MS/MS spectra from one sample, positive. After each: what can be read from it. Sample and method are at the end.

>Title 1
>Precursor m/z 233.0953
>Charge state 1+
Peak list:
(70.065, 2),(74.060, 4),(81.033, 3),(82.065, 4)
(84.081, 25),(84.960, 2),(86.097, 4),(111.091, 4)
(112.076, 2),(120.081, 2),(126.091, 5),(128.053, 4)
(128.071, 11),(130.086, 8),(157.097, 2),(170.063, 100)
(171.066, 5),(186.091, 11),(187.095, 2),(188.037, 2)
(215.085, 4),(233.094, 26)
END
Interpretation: Likely formula C9H16N2O3S ([M+H]+, ion C9H17N2O3S+). Likely class: Carboxylic acids and derivatives. Estimated probability 0.84. Retention time: 0.9 min.
Peak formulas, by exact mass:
74.060 C3H8NO+ loss of C6H9NO2S
82.065 C5H8N+ loss of C4H9NO3S
84.081 C5H10N+ loss of C4H7NO3S
126.091 C7H12NO+ loss of C2H5NO2S
128.071 C6H10NO2+ loss of C3H7NOS
130.086 C6H12NO2+ loss of C3H5NOS
170.063 C8H12NOS+ loss of CH5NO2
215.085 C9H15N2O2S+ loss of H2O
233.094 precursor

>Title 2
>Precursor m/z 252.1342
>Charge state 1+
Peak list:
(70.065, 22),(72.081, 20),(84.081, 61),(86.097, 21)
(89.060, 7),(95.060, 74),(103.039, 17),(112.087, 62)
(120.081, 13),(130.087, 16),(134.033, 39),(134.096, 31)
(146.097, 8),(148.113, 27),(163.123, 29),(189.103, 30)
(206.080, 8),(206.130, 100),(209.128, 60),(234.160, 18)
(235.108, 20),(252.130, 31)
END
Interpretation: Likely formula C12H17N3O3 ([M+H]+, ion C12H18N3O3+). Estimated probability 0.85. Retention time: 1.0 min.
Structure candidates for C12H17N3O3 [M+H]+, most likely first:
CCCC=CC(=O)NC(Cc1cnc[nH]1)C(=O)O (in silico): 0.11
something else: 0.89
Peak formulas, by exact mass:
70.065 C4H8N+ loss of C8H10N2O3
72.081 C4H10N+ loss of C8H8N2O3
84.081 C5H10N+ loss of C7H8N2O3
86.097 C5H12N+ loss of C7H6N2O3
95.060 C5H7N2+ loss of C7H11NO3
103.039 C4H7O3+ loss of C8H11N3
112.087 C5H10N3+ loss of C7H8O3
120.081 C8H10N+ loss of C4H8N2O3
130.087 C6H12NO2+ loss of C6H6N2O
134.096 C9H12N+ loss of C3H6N2O3
146.097 C10H12N+ loss of C2H6N2O3
148.113 C10H14N+ loss of C2H4N2O3
163.123 C10H15N2+ loss of C2H3NO3
189.103 C11H13N2O+ loss of CH5NO2
206.130 C11H16N3O+ loss of CH2O2
209.128 C11H17N2O2+ loss of HNCO
235.108 C12H15N2O3+ loss of NH3

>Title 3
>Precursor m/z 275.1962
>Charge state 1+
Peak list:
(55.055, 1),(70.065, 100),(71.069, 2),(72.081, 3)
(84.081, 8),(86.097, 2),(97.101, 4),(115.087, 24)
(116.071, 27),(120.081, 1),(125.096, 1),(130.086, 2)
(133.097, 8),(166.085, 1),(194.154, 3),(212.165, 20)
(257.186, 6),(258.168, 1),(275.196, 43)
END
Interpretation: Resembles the [M+H]+ spectrum of 3-hydroxylauroyl ornithine (CCCCCCCCCC(O)CC(=O)NC(CCCN)C(=O)O, m/z 331.2591); the precursor differs by -C4H8. (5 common, 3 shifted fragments) That gives C13H26N2O4 ([M+H]+). Most simply C4H8 fewer (shorter chain), position undetermined. The formula is firmer than the structure. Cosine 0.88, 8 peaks. Retention time: 1.0 min.
Peak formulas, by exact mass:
55.055 C4H7+
70.065 C4H8N+
97.101 C7H13+ loss of C6H14N2O4
115.087 C5H11N2O+ loss of C8H16O3
116.071 C5H10NO2+ loss of C8H17NO2
125.096 C8H13O+ loss of C5H14N2O3
133.097 C5H13N2O2+ loss of C8H14O2
194.154 C12H20NO+ loss of CH7NO3
212.165 C12H22NO2+ loss of CH5NO2
257.186 C13H25N2O3+ loss of H2O
275.196 precursor

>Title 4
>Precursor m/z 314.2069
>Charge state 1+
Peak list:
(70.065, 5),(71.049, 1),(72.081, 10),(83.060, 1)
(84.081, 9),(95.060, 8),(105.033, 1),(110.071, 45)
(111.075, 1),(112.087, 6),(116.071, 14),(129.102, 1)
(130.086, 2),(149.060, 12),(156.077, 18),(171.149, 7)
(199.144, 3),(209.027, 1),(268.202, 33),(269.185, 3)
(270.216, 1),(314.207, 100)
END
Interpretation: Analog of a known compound (CCCCCCCCC(=O)NC(Cc1c[nH]cn1)C(=O)O); mass difference +18.0106, +H2O. (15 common, 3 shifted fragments) Ion formula C15H28N3O4+. The link is tentative. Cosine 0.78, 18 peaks. Retention time: 1.0 min.
Peak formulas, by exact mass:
70.065 C4H8N+
71.049 C4H7O+
72.081 C4H10N+
83.060 C4H7N2+
84.081 C5H10N+
95.060 C5H7N2+
110.071 C5H8N3+
112.087 C5H10N3+
116.071 C5H10NO2+ loss of C10H18N2O2
129.102 C6H13N2O+ loss of C9H15NO3
156.077 C6H10N3O2+ loss of C9H18O2
268.202 C14H26N3O2+ loss of CH2O2
269.185 C14H25N2O3+ loss of CH3NO
314.207 precursor

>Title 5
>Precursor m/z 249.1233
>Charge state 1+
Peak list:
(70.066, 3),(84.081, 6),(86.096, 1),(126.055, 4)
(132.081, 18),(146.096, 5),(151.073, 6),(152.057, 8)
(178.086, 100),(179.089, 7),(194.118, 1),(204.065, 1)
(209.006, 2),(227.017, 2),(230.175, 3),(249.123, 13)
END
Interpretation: Likely formula C13H16N2O3 ([M+H]+, ion C13H17N2O3+). Estimated probability 0.92. Retention time: 1.0 min.
Structure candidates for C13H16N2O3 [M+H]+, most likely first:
CC(N)C(=O)N1Cc2ccccc2CC1C(=O)O: 0.28
CNCC(=O)N1Cc2ccccc2CC1C(=O)O: 0.04
something else: 0.68
Peak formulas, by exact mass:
84.081 C5H10N+ loss of C8H7NO3
132.081 C9H10N+ loss of C4H7NO3
146.096 C10H12N+ loss of C3H5NO3
178.086 C10H12NO2+ loss of C3H5NO
249.123 precursor

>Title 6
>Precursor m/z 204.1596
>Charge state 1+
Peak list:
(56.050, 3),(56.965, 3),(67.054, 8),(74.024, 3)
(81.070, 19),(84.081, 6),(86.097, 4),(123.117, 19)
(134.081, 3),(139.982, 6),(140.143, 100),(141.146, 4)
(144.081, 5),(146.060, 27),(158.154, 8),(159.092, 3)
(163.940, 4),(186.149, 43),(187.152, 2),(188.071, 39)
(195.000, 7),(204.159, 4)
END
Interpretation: Likely formula C10H21NO3 ([M+H]+, ion C10H22NO3+). Likely class: Carboxylic acids and derivatives. Estimated probability 0.96. Retention time: 1.0 min.
Peak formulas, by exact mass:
67.054 C5H7+ loss of C5H15NO3
81.070 C6H9+ loss of C4H13NO3
84.081 C5H10N+ loss of C5H12O3
86.097 C5H12N+ loss of C5H10O3
123.117 C9H15+ loss of CH7NO3
140.143 C9H18N+ loss of CH2O2 + H2O
158.154 C9H20NO+ loss of CH2O2
186.149 C10H20NO2+ loss of H2O
204.159 precursor

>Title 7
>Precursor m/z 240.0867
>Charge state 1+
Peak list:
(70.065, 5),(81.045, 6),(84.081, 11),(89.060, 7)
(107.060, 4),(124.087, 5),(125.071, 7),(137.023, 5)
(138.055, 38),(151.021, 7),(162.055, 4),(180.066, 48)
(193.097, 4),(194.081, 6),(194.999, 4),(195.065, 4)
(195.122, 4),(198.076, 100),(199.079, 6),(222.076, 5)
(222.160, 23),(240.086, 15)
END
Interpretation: Ion formula C11H14NO5+; adduct and structure open. Estimated probability 0.91. Retention time: 1.0 min.
Peak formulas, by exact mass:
70.065 C4H8N+ loss of C7H6O5
84.081 C5H10N+ loss of C6H4O5
89.060 C4H9O2+ loss of C7H5NO3
137.023 C7H5O3+ loss of C4H9NO2
138.055 C7H8NO2+ loss of C4H6O3
162.055 C9H8NO2+ loss of C2H6O3
180.066 C9H10NO3+ loss of C2H4O2
194.081 C10H12NO3+ loss of CH2O2
195.065 C10H11O4+ loss of CH3NO
198.076 C9H12NO4+ loss of C2H2O
222.076 C11H12NO4+ loss of H2O
240.086 precursor

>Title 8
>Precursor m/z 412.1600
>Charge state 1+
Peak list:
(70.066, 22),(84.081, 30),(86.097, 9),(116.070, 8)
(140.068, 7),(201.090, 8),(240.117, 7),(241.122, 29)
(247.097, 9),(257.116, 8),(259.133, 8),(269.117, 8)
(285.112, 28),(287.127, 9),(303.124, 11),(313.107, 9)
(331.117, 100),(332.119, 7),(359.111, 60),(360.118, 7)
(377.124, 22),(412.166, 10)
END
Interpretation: Ion formula C19H26NO9+; adduct and structure open. Estimated probability 1.00. Retention time: 1.0 min.
Peak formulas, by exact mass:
201.090 C13H13O2+
241.122 C16H17O2+ loss of C3H9NO7
247.097 C14H15O4+ loss of C5H11NO5
257.116 C16H17O3+ loss of C3H9NO6
259.133 C16H19O3+ loss of C3H7NO6
269.117 C17H17O3+ loss of C2H9NO6
285.112 C17H17O4+ loss of C2H9NO5
287.127 C17H19O4+ loss of C2H7NO5
303.124 C17H19O5+ loss of C2H7NO4
313.107 C18H17O5+ loss of CH9NO4
331.117 C18H19O6+ loss of CH7NO3
359.111 C19H19O7+ loss of 2 H2O + NH3
377.124 C19H21O8+ loss of H2O + NH3

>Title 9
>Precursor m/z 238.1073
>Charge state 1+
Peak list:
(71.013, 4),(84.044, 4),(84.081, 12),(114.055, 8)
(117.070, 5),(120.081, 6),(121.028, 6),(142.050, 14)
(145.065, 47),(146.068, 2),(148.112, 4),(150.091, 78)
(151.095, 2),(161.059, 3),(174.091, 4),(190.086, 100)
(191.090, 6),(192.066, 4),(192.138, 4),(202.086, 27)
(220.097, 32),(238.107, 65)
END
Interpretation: Ion formula C12H16NO4+; adduct and structure open. Estimated probability 1.00. Retention time: 1.0 min.
Peak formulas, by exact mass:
84.081 C5H10N+ loss of C7H6O4
114.055 C5H8NO2+ loss of C7H8O2
117.070 C9H9+ loss of C3H7NO4
120.081 C8H10N+ loss of C4H6O4
121.028 C7H5O2+ loss of C5H11NO2
142.050 C6H8NO3+ loss of C6H8O
145.065 C10H9O+ loss of C2H7NO3
148.112 C10H14N+ loss of C2H2O4
150.091 C9H12NO+ loss of C3H4O3
190.086 C11H12NO2+ loss of CH4O2
202.086 C12H12NO2+ loss of 2 H2O
220.097 C12H14NO3+ loss of H2O
238.107 precursor

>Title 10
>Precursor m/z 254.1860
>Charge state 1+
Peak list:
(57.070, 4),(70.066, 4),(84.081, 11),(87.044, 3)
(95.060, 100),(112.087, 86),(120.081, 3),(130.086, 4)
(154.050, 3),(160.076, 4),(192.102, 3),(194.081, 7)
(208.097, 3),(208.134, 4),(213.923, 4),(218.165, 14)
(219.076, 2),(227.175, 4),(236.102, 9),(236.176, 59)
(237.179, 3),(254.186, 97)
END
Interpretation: Level 3: related to the [M+H]+ ion of 3-hydroxynonanoyl histamine, CCCCCCC(O)CC(=O)NCCc1c[nH]cn1, with -CH2 (-14.0157 Da). (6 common, 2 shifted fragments) So [M+H]+ of C13H23N3O2. The scaffold is a hypothesis. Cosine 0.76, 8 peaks. Retention time: 1.1 min.
Peak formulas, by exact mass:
95.060 C5H7N2+ loss of C8H17NO2
112.087 C5H10N3+ loss of C8H14O2
218.165 C13H20N3+ loss of 2 H2O
236.176 C13H22N3O+ loss of H2O
254.186 precursor

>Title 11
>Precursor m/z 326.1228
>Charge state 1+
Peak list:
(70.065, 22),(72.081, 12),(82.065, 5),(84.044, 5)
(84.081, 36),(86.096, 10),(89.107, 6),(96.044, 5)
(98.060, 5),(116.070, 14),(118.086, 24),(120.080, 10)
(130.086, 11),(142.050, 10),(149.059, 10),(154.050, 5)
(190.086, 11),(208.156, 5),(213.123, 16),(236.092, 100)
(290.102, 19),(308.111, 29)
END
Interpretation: Likely formula C15H19NO7 ([M+H]+, ion C15H20NO7+). Estimated probability 0.82. Retention time: 1.1 min.
Structure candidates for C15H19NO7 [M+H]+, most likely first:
O=C(O)C(Cc1ccccc1)N=CC1(O)OCC(O)C(O)C1O: 0.21
O=C(O)CCCC(NC(Cc1ccc(O)cc1)C(=O)O)C(=O)O: 0.04
something else: 0.75
Peak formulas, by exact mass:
70.065 C4H8N+
72.081 C4H10N+
82.065 C5H8N+
84.044 C4H6NO+
84.081 C5H10N+
86.096 C5H12N+
96.044 C5H6NO+
98.060 C5H8NO+
116.070 C5H10NO2+
118.086 C5H12NO2+
120.080 C8H10N+
130.086 C6H12NO2+ loss of C9H8O5
142.050 C6H8NO3+ loss of C9H12O4
149.059 C9H9O2+ loss of C6H11NO5
154.050 C7H8NO3+ loss of C8H12O4
190.086 C11H12NO2+ loss of C4H8O5
236.092 C12H14NO4+ loss of C3H6O3
290.102 C15H16NO5+ loss of 2 H2O

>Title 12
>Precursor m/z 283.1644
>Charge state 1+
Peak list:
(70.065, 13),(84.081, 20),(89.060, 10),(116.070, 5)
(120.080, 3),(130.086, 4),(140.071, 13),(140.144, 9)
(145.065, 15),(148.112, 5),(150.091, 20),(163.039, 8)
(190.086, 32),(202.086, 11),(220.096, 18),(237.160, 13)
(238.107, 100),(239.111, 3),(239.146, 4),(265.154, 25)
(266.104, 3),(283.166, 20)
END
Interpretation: Ion formula C14H23N2O4+; adduct and structure open. Estimated probability 0.97. Retention time: 1.1 min.
Peak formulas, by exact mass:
70.065 C4H8N+
84.081 C5H10N+ loss of C9H13NO4
116.070 C5H10NO2+ loss of C9H13NO2
140.071 C7H10NO2+ loss of C7H13NO2
140.144 C9H18N+ loss of C5H5NO4
145.065 C10H9O+ loss of C4H14N2O3
148.112 C10H14N+ loss of C4H9NO4
150.091 C9H12NO+ loss of C5H11NO3
190.086 C11H12NO2+ loss of C3H11NO2
202.086 C12H12NO2+ loss of C2H11NO2
220.096 C12H14NO3+ loss of C2H9NO
237.160 C13H21N2O2+ loss of CH2O2
238.107 C12H16NO4+ loss of C2H7N
265.154 C14H21N2O3+ loss of H2O
283.166 precursor

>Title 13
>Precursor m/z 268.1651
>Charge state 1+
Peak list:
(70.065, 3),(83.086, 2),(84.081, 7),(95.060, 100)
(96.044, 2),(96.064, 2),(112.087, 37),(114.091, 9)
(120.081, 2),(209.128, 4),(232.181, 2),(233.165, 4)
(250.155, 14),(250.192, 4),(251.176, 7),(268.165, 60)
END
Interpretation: Likely formula C13H21N3O3 ([M+H]+, ion C13H22N3O3+). Likely class: Fatty Acyls. Estimated probability 0.97. Retention time: 1.1 min.
Structure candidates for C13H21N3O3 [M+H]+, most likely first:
O=C(O)CCCCCCC(=O)NCCc1cnc[nH]1 (in silico): 0.18
something else: 0.82
Peak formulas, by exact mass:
84.081 C5H10N+ loss of C8H12N2O3
95.060 C5H7N2+ loss of C8H15NO3
112.087 C5H10N3+ loss of C8H12O3
250.155 C13H20N3O2+ loss of H2O
268.165 precursor

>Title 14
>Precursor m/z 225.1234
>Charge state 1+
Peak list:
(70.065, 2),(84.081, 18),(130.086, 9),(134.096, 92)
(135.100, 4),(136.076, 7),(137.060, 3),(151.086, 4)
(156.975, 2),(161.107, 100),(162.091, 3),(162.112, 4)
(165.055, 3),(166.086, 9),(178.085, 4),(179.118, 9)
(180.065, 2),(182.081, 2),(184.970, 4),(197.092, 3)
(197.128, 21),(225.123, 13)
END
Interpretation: Likely formula C11H16N2O3 ([M+H]+, ion C11H17N2O3+). Likely class: Carboxylic acids and derivatives. Estimated probability 0.78. Retention time: 1.1 min.
Structure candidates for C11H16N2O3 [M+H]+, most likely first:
2-amino-6-(2-formylpyrrol-1-yl)hexanoic acid, NC(CCCCn1cccc1C=O)C(=O)O: 0.30
O=CNC(CCCCn1cccc1)C(=O)O (in silico): 0.04
something else: 0.66
Peak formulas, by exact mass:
84.081 C5H10N+ loss of C6H7NO3
130.086 C6H12NO2+ loss of C5H5NO
134.096 C9H12N+ loss of C2H5NO3
136.076 C8H10NO+ loss of C3H7NO2
151.086 C8H11N2O+ loss of C3H6O2
161.107 C10H13N2+ loss of CH2O2 + H2O
166.086 C9H12NO2+ loss of C2H5NO
178.085 C10H12NO2+ loss of CH5NO
179.118 C10H15N2O+ loss of CH2O2
197.128 C10H17N2O2+ loss of CO
225.123 precursor

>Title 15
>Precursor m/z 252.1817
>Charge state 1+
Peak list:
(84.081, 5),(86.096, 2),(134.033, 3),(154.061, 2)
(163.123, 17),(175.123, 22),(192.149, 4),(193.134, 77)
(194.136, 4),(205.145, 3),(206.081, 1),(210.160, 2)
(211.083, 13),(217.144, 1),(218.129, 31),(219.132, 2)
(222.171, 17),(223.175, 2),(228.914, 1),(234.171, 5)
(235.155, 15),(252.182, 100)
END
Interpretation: Best ion formula, uncertain: C12H22N5O+. Estimated probability 0.68. Retention time: 1.2 min.
Structure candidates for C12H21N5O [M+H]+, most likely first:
Arglecin, CC(C)Cc1ncc(CCCNC(=N)N)[nH]c1=O: 0.26
CC(C)C1C(=O)C(CCCNC(=N)N)=NC=C1N: 0.13
something else: 0.61
Peak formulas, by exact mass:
84.081 C5H10N+ loss of C7H12N4O
163.123 C10H15N2+ loss of C2H7N3O
175.123 C11H15N2+ loss of CH7N3O
192.149 C11H18N3+ loss of CH4N2O
193.134 C11H17N2O+ loss of CH5N3
222.171 C11H20N5+ loss of CH2O
234.171 C12H20N5+ loss of H2O
235.155 C12H19N4O+ loss of NH3
252.182 precursor

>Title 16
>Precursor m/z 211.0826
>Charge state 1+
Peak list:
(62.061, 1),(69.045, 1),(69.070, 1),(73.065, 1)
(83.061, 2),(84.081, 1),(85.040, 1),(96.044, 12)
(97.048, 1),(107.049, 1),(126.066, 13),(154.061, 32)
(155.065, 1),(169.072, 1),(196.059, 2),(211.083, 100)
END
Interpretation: Ion formula C8H11N4O3+; adduct and structure open. Likely class: Imidazopyrimidines. Estimated probability 1.00. Retention time: 1.2 min.
Peak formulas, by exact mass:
69.070 C5H9+ loss of C3H2N4O3
83.061 C4H7N2+ loss of C4H4N2O3
96.044 C5H6NO+ loss of C3H5N3O2
126.066 C5H8N3O+ loss of C3H3NO2
154.061 C6H8N3O2+ loss of C2H3NO
211.083 precursor

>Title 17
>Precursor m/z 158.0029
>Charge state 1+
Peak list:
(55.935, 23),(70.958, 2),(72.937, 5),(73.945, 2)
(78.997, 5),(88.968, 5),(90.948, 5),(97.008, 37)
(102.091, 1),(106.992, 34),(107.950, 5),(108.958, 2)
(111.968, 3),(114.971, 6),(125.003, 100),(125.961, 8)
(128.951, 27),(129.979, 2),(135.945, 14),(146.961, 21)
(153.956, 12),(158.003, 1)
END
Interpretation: Unassigned. Retention time: 1.2 min.

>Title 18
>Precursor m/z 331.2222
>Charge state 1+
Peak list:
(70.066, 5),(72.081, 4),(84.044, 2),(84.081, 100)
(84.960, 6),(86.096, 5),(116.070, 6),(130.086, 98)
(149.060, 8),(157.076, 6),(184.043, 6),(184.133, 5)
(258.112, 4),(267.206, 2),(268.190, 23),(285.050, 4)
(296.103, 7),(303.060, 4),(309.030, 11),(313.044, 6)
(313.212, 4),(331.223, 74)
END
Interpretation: Likely formula C16H30N2O5 ([M+H]+, ion C16H31N2O5+). Likely class: Carboxylic acids and derivatives. Estimated probability 0.93. Retention time: 1.3 min.
Structure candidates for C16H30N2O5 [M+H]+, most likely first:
NC(CCCCNC(=O)CCCCCCCCC(=O)O)C(=O)O (in silico): 0.12
NCCCCC(NC(=O)CCCCCCCCC(=O)O)C(=O)O (in silico): 0.07
something else: 0.81
Peak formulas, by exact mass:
70.066 C4H8N+
84.081 C5H10N+
86.096 C5H12N+
116.070 C5H10NO2+
130.086 C6H12NO2+
149.060 C9H9O2+ loss of C7H22N2O3
157.076 C10H9N2+ loss of C6H22O5
184.133 C10H18NO2+ loss of C6H13NO3
268.190 C15H26NO3+ loss of CH5NO2
313.212 C16H29N2O4+ loss of H2O
331.223 precursor

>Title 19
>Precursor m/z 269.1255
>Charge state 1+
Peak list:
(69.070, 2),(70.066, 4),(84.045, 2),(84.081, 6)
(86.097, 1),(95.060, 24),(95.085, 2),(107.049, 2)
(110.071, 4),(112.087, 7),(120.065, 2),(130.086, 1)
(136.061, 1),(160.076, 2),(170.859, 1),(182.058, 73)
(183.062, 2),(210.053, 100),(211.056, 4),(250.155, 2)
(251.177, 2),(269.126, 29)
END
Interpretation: Ion formula C14H18N2NaO2+; adduct and structure open. This ion alone may not settle the call. Estimated probability 0.95. Retention time: 1.3 min.
Peak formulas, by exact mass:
70.066 C4H8N+ loss of C10H10NNaO2
84.081 C5H10N+ loss of C9H8NNaO2
95.060 C5H7N2+ loss of C9H11NaO2
182.058 C10H9NNaO+ loss of C4H9NO
210.053 C11H9NNaO2+ loss of C3H9N
269.126 precursor

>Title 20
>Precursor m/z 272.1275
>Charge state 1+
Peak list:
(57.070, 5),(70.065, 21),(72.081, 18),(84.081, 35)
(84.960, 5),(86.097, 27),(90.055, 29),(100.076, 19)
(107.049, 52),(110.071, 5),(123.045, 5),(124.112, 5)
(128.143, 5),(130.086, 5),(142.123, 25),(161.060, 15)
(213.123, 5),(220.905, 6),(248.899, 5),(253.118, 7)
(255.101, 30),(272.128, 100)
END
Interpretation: Ion formula C16H18NO3+; adduct and structure open. Estimated probability 1.00. Retention time: 1.3 min.
Peak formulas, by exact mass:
57.070 C4H9+
70.065 C4H8N+
72.081 C4H10N+
84.081 C5H10N+ loss of C11H8O3
86.097 C5H12N+ loss of C11H6O3
90.055 C3H8NO2+ loss of C13H10O
100.076 C5H10NO+ loss of C11H8O2
107.049 C7H7O+ loss of C9H11NO2
123.045 C7H7O2+ loss of C9H11NO
124.112 C8H14N+ loss of C8H4O3
130.086 C6H12NO2+ loss of C10H6O
161.060 C10H9O2+ loss of C6H9NO
255.101 C16H15O3+ loss of NH3
272.128 precursor

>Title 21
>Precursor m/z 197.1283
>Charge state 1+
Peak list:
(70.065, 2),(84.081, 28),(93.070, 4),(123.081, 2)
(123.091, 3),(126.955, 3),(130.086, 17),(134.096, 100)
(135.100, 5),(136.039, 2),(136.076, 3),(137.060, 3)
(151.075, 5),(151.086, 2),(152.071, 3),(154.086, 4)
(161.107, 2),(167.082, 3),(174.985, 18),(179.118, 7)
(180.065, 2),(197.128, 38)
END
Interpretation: Ion formula C10H17N2O2+; adduct and structure open. Estimated probability 0.99. Retention time: 1.3 min.
Peak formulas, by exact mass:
84.081 C5H10N+ loss of C5H7NO2
130.086 C6H12NO2+ loss of C4H5N
134.096 C9H12N+ loss of CH5NO2
151.075 C9H11O2+ loss of CH6N2
154.086 C8H12NO2+ loss of C2H5N
179.118 C10H15N2O+ loss of H2O
197.128 precursor

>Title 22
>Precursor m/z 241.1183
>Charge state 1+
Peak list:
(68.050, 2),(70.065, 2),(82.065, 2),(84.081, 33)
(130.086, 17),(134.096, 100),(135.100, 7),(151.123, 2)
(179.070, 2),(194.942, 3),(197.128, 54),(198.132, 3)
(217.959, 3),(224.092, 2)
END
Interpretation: Likely formula C11H16N2O4 ([M+H]+, ion C11H17N2O4+). Likely class: Carboxylic acids and derivatives. Estimated probability 0.91. Retention time: 1.3 min.
Structure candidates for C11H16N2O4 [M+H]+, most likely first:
NC(CCCCn1cccc1C(=O)O)C(=O)O (in silico): 0.12
something else: 0.88
Peak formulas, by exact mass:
84.081 C5H10N+ loss of C6H7NO4
130.086 C6H12NO2+ loss of C5H5NO2
134.096 C9H12N+ loss of C2H5NO4
197.128 C10H17N2O2+ loss of CO2

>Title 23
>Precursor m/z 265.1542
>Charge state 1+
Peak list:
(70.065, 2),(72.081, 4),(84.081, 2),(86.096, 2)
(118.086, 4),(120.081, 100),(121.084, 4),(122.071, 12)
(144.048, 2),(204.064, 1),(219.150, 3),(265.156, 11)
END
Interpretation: Phenylalanylvaline, C14H20N2O3, [M+H]+, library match (level 2). SMILES N(C(=O)C(N)Cc1ccccc1)C(C(=O)O)C(C)C No standard was run, so an isomer is possible. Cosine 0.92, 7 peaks. Retention time: 1.3 min.
Peak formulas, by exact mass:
70.065 C4H8N+ loss of C10H13NO3
72.081 C4H10N+ valine immonium
84.081 C5H10N+ loss of C9H11NO3
86.096 C5H12N+ loss of C9H9NO3
118.086 C5H12NO2+ loss of C9H9NO
120.081 C8H10N+ phenylalanine immonium
219.150 C13H19N2O+ loss of CH2O2
265.156 precursor

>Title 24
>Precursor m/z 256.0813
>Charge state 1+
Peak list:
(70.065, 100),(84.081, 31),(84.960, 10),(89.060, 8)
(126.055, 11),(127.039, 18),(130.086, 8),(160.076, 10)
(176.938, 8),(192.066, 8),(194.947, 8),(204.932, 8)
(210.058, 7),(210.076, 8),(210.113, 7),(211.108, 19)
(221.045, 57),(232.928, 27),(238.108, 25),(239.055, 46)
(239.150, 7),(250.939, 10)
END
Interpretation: Ion formula C11H14NO6+; adduct and structure open. Estimated probability 0.93. Retention time: 1.3 min.
Peak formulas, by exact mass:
70.065 C4H8N+ loss of C7H6O6
84.081 C5H10N+ loss of C6H4O6
89.060 C4H9O2+ loss of C7H5NO4
126.055 C6H8NO2+ loss of C5H6O4
127.039 C6H7O3+ loss of C5H7NO3
160.076 C10H10NO+ loss of CH4O5
192.066 C10H10NO3+ loss of CH2O2 + H2O
210.076 C10H12NO4+ loss of CH2O2
221.045 C11H9O5+ loss of H2O + NH3
239.055 C11H11O6+ loss of NH3

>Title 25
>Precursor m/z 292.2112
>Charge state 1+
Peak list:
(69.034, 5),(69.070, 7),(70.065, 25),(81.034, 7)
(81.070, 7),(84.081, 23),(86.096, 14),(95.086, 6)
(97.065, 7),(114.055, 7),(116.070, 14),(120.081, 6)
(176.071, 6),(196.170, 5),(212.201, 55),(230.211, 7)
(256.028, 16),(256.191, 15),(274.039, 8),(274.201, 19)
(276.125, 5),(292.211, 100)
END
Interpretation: Best ion formula, uncertain: C14H30NO5+. Estimated probability 0.61. Retention time: 1.3 min.
Peak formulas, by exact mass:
69.034 C4H5O+
69.070 C5H9+
70.065 C4H8N+
81.034 C5H5O+
81.070 C6H9+
84.081 C5H10N+
86.096 C5H12N+
95.086 C7H11+ loss of C7H19NO5
97.065 C6H9O+ loss of C8H21NO4
114.055 C5H8NO2+ loss of C9H22O3
116.070 C5H10NO2+ loss of C9H20O3
120.081 C8H10N+ loss of C6H20O5
196.170 C12H22NO+ loss of C2H8O4
212.201 C13H26NO+ loss of CH4O4
230.211 C13H28NO2+ loss of CH2O3
256.191 C14H26NO3+ loss of 2 H2O
274.201 C14H28NO4+ loss of H2O
292.211 precursor

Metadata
Species: Homo sapiens
Instrument: Q Exactive
Sample metadata: material: stool; treatment: stored dry (no buffer); method: C18 RP UHPLC positive, Q Exactive
Title: Neurogerm Core buffer-stored samples.
